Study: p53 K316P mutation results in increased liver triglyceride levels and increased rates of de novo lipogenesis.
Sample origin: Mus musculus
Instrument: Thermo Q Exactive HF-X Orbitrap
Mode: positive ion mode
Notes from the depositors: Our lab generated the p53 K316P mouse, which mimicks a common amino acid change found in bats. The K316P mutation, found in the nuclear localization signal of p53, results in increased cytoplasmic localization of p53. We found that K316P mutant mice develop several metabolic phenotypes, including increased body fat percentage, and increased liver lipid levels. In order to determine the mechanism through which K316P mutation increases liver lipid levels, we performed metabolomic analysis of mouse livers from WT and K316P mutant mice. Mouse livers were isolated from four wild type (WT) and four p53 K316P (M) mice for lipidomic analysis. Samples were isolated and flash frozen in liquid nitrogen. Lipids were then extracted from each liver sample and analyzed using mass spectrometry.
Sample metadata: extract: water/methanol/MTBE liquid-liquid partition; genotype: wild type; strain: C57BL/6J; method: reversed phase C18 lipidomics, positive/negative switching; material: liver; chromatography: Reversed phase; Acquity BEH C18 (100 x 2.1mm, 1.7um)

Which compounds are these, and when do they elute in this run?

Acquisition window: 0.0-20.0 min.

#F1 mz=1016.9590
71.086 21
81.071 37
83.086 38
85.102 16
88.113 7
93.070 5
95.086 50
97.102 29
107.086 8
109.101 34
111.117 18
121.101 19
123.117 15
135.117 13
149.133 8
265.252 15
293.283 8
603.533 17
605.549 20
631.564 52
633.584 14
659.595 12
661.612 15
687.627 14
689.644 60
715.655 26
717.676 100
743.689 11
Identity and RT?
triacylglycerol; TG 62:2; C65H122O6; [M+NH4]+. RT 16.34 min.
Assigned peaks: 717.676 C47H89O4+; 633.584 C41H77O4+; 149.133 C11H17+; 135.117 C10H15+; 123.117 C9H15+; 121.101 C9H13+; 111.117 C8H15+; 109.101 C8H13+; 107.086 C8H11+; 97.102 C7H13+; 95.086 C7H11+; 93.070 C7H9+; 88.113 C5H14N+; 85.102 C6H13+; 83.086 C6H11+; 81.071 C6H9+; 71.086 C5H11+

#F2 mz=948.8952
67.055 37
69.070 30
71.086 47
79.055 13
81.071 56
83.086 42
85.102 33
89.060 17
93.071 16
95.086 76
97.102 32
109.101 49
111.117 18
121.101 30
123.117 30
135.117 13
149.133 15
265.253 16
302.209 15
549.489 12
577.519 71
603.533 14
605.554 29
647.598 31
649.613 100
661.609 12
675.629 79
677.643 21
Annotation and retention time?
Level 3: TG 57:1 | C60H114O6 | [M+NH4]+. Sum composition; the individual chains are not resolved. RT 15.85 min.
Assigned peaks: 675.629 C44H83O4+; 649.613 C42H81O4+; 647.598 C42H79O4+; 605.554 C39H73O4+; 577.519 C37H69O4+; 549.489 C35H65O4+; 265.253 C18H33O+; 149.133 C11H17+; 135.117 C10H15+; 123.117 C9H15+; 121.101 C9H13+; 111.117 C8H15+; 109.101 C8H13+; 97.102 C7H13+; 95.086 C7H11+; 93.071 C7H9+; 85.102 C6H13+; 83.086 C6H11+; 81.071 C6H9+; 79.055 C6H7+; 71.086 C5H11+; 69.070 C5H9+; 67.055 C5H7+

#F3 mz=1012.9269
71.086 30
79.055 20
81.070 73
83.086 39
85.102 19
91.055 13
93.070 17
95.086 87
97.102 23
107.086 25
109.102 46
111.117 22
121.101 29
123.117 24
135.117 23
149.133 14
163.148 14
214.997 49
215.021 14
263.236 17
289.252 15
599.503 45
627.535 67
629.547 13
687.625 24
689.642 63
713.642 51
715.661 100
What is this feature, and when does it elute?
Level 3: TG 62:4 | C65H118O6 | [M+NH4]+. RT 15.73 min.
Assigned peaks: 715.661 C47H87O4+; 627.535 C41H71O4+; 599.503 C39H67O4+; 149.133 C11H17+; 135.117 C10H15+; 123.117 C9H15+; 121.101 C9H13+; 111.117 C8H15+; 109.102 C8H13+; 107.086 C8H11+; 97.102 C7H13+; 95.086 C7H11+; 93.070 C7H9+; 91.055 C7H7+; 85.102 C6H13+; 83.086 C6H11+; 81.070 C6H9+; 79.055 C6H7+; 71.086 C5H11+

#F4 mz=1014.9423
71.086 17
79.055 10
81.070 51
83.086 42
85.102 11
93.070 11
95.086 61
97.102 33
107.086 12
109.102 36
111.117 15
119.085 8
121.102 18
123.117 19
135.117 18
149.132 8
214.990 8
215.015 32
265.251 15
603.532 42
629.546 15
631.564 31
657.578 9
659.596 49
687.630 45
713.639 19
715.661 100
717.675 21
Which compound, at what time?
[M+NH4]+ of TG 62:3, C65H120O6 (rule-based lipid annotation). Sum composition; the individual chains are not resolved. RT 15.94 min.
Assigned peaks: 717.675 C47H89O4+; 715.661 C47H87O4+; 687.630 C45H83O4+; 135.117 C10H15+; 123.117 C9H15+; 121.102 C9H13+; 111.117 C8H15+; 109.102 C8H13+; 107.086 C8H11+; 97.102 C7H13+; 95.086 C7H11+; 93.070 C7H9+; 85.102 C6H13+; 83.086 C6H11+; 81.070 C6H9+; 79.055 C6H7+; 71.086 C5H11+

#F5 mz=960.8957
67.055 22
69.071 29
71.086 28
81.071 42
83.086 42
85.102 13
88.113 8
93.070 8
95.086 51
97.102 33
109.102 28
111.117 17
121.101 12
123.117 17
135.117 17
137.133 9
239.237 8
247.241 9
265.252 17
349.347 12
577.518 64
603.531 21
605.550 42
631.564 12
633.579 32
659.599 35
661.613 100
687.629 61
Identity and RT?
[M+NH4]+ of TG 58:2, C61H114O6 (rule-based lipid annotation). Sum composition; the individual chains are not resolved. RT 15.60 min.
Assigned peaks: 687.629 C45H83O4+; 661.613 C43H81O4+; 659.599 C43H79O4+; 605.550 C39H73O4+; 349.347 C24H45O+; 239.237 C16H31O+; 137.133 C10H17+; 135.117 C10H15+; 123.117 C9H15+; 121.101 C9H13+; 111.117 C8H15+; 109.102 C8H13+; 97.102 C7H13+; 95.086 C7H11+; 93.070 C7H9+; 88.113 C5H14N+; 85.102 C6H13+; 83.086 C6H11+; 81.071 C6H9+; 71.086 C5H11+; 69.071 C5H9+; 67.055 C5H7+

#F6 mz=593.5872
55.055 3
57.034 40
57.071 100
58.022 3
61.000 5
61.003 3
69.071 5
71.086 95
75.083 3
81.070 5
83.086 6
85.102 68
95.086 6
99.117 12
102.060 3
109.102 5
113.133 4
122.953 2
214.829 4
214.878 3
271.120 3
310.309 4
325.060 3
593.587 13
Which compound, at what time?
Level 4: C39H76O3 | [M+H]+. RT 15.99 min.
Assigned peaks: 593.587 C39H77O3+ (precursor); 109.102 C8H13+; 99.117 C7H15+; 95.086 C7H11+; 85.102 C6H13+; 83.086 C6H11+; 81.070 C6H9+; 71.086 C5H11+; 69.071 C5H9+; 57.071 C4H9+; 57.034 C3H5O+

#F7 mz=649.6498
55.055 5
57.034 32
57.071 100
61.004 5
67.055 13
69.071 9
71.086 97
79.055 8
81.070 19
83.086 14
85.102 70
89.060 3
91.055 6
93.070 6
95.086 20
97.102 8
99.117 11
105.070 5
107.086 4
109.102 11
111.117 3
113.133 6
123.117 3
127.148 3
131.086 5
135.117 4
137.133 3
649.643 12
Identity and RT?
Formula only (level 4): C43H84O3, [M+H]+. RT 16.74 min.
Assigned peaks: 135.117 C10H15+; 131.086 C10H11+; 113.133 C8H17+; 109.102 C8H13+; 107.086 C8H11+; 105.070 C8H9+; 99.117 C7H15+; 97.102 C7H13+; 95.086 C7H11+; 93.070 C7H9+; 91.055 C7H7+; 85.102 C6H13+; 83.086 C6H11+; 81.070 C6H9+; 79.055 C6H7+; 71.086 C5H11+; 69.071 C5H9+; 67.055 C5H7+; 57.071 C4H9+; 57.034 C3H5O+; 55.055 C4H7+

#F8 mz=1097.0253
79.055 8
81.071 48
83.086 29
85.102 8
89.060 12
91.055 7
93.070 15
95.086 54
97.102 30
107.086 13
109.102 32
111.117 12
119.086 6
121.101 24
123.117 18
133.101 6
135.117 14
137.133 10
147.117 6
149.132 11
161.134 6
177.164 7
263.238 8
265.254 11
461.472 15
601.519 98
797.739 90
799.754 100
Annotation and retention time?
Best ion formula, uncertain: C71H134NO6+. RT 16.70 min.
Assigned peaks: 799.754 C53H99O4+; 797.739 C53H97O4+; 461.472 C32H61O+; 265.254 C18H33O+; 263.238 C18H31O+; 177.164 C13H21+; 161.134 C12H17+; 149.132 C11H17+; 147.117 C11H15+; 137.133 C10H17+; 135.117 C10H15+; 133.101 C10H13+; 123.117 C9H15+; 121.101 C9H13+; 119.086 C9H11+; 111.117 C8H15+; 109.102 C8H13+; 107.086 C8H11+; 97.102 C7H13+; 95.086 C7H11+; 93.070 C7H9+; 91.055 C7H7+; 85.102 C6H13+; 83.086 C6H11+; 81.071 C6H9+; 79.055 C6H7+

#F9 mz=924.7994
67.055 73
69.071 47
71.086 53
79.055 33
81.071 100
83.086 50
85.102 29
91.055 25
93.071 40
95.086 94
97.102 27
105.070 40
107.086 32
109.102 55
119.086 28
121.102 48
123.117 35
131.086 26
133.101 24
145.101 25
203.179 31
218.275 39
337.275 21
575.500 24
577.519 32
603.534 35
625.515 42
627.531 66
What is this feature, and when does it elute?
Best ion formula, uncertain: C59H106NO6+. RT 16.06 min.
Assigned peaks: 337.275 C21H37O3+; 145.101 C11H13+; 133.101 C10H13+; 131.086 C10H11+; 123.117 C9H15+; 121.102 C9H13+; 119.086 C9H11+; 109.102 C8H13+; 107.086 C8H11+; 105.070 C8H9+; 97.102 C7H13+; 95.086 C7H11+; 93.071 C7H9+; 91.055 C7H7+; 85.102 C6H13+; 83.086 C6H11+; 81.071 C6H9+; 79.055 C6H7+; 71.086 C5H11+; 69.071 C5H9+; 67.055 C5H7+

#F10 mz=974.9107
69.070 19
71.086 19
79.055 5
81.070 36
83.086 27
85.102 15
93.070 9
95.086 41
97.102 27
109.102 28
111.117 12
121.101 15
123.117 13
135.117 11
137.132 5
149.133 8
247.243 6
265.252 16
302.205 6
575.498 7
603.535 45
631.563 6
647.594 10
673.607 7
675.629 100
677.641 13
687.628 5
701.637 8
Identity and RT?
Lipid: TG 59:2 (C62H116O6, [M+NH4]+). RT 15.80 min.
Assigned peaks: 675.629 C44H83O4+; 603.535 C39H71O4+; 247.243 C18H31+; 149.133 C11H17+; 137.132 C10H17+; 135.117 C10H15+; 123.117 C9H15+; 121.101 C9H13+; 111.117 C8H15+; 109.102 C8H13+; 97.102 C7H13+; 95.086 C7H11+; 93.070 C7H9+; 85.102 C6H13+; 83.086 C6H11+; 81.070 C6H9+; 79.055 C6H7+; 71.086 C5H11+; 69.070 C5H9+

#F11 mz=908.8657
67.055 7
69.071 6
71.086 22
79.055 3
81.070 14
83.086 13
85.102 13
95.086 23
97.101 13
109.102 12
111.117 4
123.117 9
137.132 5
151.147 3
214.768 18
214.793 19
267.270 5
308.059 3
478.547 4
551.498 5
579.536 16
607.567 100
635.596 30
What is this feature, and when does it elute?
Level 3: TG 54:0 | C57H110O6 | [M+NH4]+. RT 15.78 min.
Assigned peaks: 607.567 C39H75O4+; 579.536 C37H71O4+; 267.270 C18H35O+; 137.132 C10H17+; 123.117 C9H15+; 109.102 C8H13+; 97.101 C7H13+; 95.086 C7H11+; 85.102 C6H13+; 83.086 C6H11+; 81.070 C6H9+; 71.086 C5H11+; 69.071 C5H9+; 67.055 C5H7+

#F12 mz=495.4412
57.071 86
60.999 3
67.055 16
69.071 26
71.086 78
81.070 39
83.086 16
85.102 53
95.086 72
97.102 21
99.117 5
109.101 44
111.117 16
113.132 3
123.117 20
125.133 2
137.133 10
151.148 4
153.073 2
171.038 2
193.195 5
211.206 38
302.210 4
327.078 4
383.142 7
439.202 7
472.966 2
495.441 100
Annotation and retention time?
Composition C31H59O4+; not identified further. RT 15.87 min.
Assigned peaks: 495.441 C31H59O4+ (precursor); 211.206 C14H27O+; 193.195 C14H25+; 151.148 C11H19+; 137.133 C10H17+; 123.117 C9H15+; 111.117 C8H15+; 109.101 C8H13+; 99.117 C7H15+; 97.102 C7H13+; 95.086 C7H11+; 85.102 C6H13+; 83.086 C6H11+; 81.070 C6H9+; 71.086 C5H11+; 69.071 C5H9+; 67.055 C5H7+; 57.071 C4H9+

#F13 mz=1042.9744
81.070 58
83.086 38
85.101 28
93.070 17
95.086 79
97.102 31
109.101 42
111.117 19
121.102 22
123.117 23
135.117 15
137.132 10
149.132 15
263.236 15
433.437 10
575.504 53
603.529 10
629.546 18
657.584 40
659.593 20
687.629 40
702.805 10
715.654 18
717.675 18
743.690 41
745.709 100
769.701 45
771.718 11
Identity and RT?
Composition C67H128NO6+; not identified further. RT 16.36 min.
Assigned peaks: 745.709 C49H93O4+; 687.629 C45H83O4+; 657.584 C43H77O4+; 575.504 C37H67O4+; 149.132 C11H17+; 137.132 C10H17+; 135.117 C10H15+; 123.117 C9H15+; 121.102 C9H13+; 111.117 C8H15+; 109.101 C8H13+; 97.102 C7H13+; 95.086 C7H11+; 93.070 C7H9+; 85.101 C6H13+; 83.086 C6H11+; 81.070 C6H9+

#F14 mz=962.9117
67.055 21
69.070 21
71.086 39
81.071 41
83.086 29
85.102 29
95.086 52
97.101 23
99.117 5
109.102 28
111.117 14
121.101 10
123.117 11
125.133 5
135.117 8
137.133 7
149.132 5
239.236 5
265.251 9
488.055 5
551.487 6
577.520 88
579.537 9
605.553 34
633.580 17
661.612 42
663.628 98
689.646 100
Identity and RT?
triacylglycerol; TG 58:1; C61H116O6; [M+NH4]+. Only the total of carbons and double bonds is known. RT 16.01 min.
Assigned peaks: 689.646 C45H85O4+; 605.553 C39H73O4+; 579.537 C37H71O4+; 577.520 C37H69O4+; 149.132 C11H17+; 137.133 C10H17+; 135.117 C10H15+; 125.133 C9H17+; 123.117 C9H15+; 121.101 C9H13+; 111.117 C8H15+; 109.102 C8H13+; 99.117 C7H15+; 97.101 C7H13+; 95.086 C7H11+; 85.102 C6H13+; 83.086 C6H11+; 81.071 C6H9+; 71.086 C5H11+; 69.070 C5H9+; 67.055 C5H7+

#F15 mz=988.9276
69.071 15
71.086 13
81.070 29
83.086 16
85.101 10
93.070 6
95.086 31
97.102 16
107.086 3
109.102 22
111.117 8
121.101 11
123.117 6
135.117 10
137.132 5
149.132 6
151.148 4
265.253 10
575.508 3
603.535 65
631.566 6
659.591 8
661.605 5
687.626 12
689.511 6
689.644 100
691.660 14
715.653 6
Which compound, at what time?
[M+NH4]+ of TG 60:2, C63H118O6 (rule-based lipid annotation). Only the total of carbons and double bonds is known. RT 16.03 min.
Assigned peaks: 691.660 C45H87O4+; 603.535 C39H71O4+; 265.253 C18H33O+; 149.132 C11H17+; 137.132 C10H17+; 135.117 C10H15+; 123.117 C9H15+; 121.101 C9H13+; 111.117 C8H15+; 109.102 C8H13+; 97.102 C7H13+; 95.086 C7H11+; 93.070 C7H9+; 85.101 C6H13+; 83.086 C6H11+; 81.070 C6H9+; 71.086 C5H11+; 69.071 C5H9+

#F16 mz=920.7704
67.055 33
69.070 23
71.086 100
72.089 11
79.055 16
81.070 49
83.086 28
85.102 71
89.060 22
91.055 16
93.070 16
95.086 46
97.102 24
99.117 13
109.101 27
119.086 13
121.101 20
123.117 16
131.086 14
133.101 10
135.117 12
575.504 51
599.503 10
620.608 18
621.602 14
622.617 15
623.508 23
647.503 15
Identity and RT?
Best ion formula, uncertain: C59H102NO6+. RT 15.87 min.
Assigned peaks: 623.508 C41H67O4+; 622.617 C40H80NO3+; 575.504 C37H67O4+; 135.117 C10H15+; 133.101 C10H13+; 131.086 C10H11+; 123.117 C9H15+; 121.101 C9H13+; 119.086 C9H11+; 109.101 C8H13+; 99.117 C7H15+; 97.102 C7H13+; 95.086 C7H11+; 93.070 C7H9+; 91.055 C7H7+; 85.102 C6H13+; 83.086 C6H11+; 81.070 C6H9+; 79.055 C6H7+; 71.086 C5H11+; 69.070 C5H9+; 67.055 C5H7+

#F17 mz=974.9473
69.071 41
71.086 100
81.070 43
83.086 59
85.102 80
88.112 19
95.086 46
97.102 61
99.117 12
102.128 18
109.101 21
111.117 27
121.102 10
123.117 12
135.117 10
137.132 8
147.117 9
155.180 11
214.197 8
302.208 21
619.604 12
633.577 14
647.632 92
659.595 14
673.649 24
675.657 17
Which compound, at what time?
Likely formula C63H120O5 ([M+NH4]+, ion C63H124NO5+). RT 16.53 min.
Assigned peaks: 619.604 C41H79O3+; 155.180 C11H23+; 147.117 C11H15+; 137.132 C10H17+; 135.117 C10H15+; 123.117 C9H15+; 121.102 C9H13+; 111.117 C8H15+; 109.101 C8H13+; 99.117 C7H15+; 97.102 C7H13+; 95.086 C7H11+; 85.102 C6H13+; 83.086 C6H11+; 81.070 C6H9+; 71.086 C5H11+; 69.071 C5H9+

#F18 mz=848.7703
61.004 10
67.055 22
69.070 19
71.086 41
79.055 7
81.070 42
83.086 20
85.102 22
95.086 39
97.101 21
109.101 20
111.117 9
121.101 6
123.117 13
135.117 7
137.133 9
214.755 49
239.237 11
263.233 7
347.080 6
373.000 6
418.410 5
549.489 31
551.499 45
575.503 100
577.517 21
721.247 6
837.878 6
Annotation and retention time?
Likely formula C53H98O6 ([M+NH4]+, ion C53H102NO6+). RT 15.58 min.
Assigned peaks: 575.503 C37H67O4+; 549.489 C35H65O4+; 239.237 C16H31O+; 137.133 C10H17+; 135.117 C10H15+; 123.117 C9H15+; 121.101 C9H13+; 111.117 C8H15+; 109.101 C8H13+; 97.101 C7H13+; 95.086 C7H11+; 85.102 C6H13+; 83.086 C6H11+; 81.070 C6H9+; 79.055 C6H7+; 71.086 C5H11+; 69.070 C5H9+; 67.055 C5H7+

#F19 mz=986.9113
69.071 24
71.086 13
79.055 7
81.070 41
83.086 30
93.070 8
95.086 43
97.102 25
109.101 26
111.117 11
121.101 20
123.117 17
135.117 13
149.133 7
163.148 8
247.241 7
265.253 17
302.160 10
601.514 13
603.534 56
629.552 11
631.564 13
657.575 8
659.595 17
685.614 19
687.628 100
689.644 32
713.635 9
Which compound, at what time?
triacylglycerol; TG 60:3; C63H116O6; [M+NH4]+. RT 15.62 min.
Assigned peaks: 685.614 C45H81O4+; 629.552 C41H73O4+; 302.160 C14H24NO6+; 265.253 C18H33O+; 163.148 C12H19+; 149.133 C11H17+; 135.117 C10H15+; 123.117 C9H15+; 121.101 C9H13+; 111.117 C8H15+; 109.101 C8H13+; 97.102 C7H13+; 95.086 C7H11+; 93.070 C7H9+; 83.086 C6H11+; 81.070 C6H9+; 79.055 C6H7+; 71.086 C5H11+; 69.071 C5H9+

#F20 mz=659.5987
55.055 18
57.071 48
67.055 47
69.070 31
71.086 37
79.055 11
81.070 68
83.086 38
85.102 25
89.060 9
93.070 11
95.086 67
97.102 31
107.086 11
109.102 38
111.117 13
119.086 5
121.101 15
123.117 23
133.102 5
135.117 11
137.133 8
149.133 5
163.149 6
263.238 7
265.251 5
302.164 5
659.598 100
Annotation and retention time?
Likely formula C43H80O5 ([M+H-H2O]+, ion C43H79O4+). RT 15.71 min.
Assigned peaks: 659.598 C43H79O4+ (precursor); 263.238 C18H31O+; 163.149 C12H19+; 149.133 C11H17+; 137.133 C10H17+; 135.117 C10H15+; 133.102 C10H13+; 123.117 C9H15+; 121.101 C9H13+; 119.086 C9H11+; 111.117 C8H15+; 109.102 C8H13+; 107.086 C8H11+; 97.102 C7H13+; 95.086 C7H11+; 93.070 C7H9+; 85.102 C6H13+; 83.086 C6H11+; 81.070 C6H9+; 79.055 C6H7+; 71.086 C5H11+; 69.070 C5H9+; 67.055 C5H7+; 57.071 C4H9+; 55.055 C4H7+
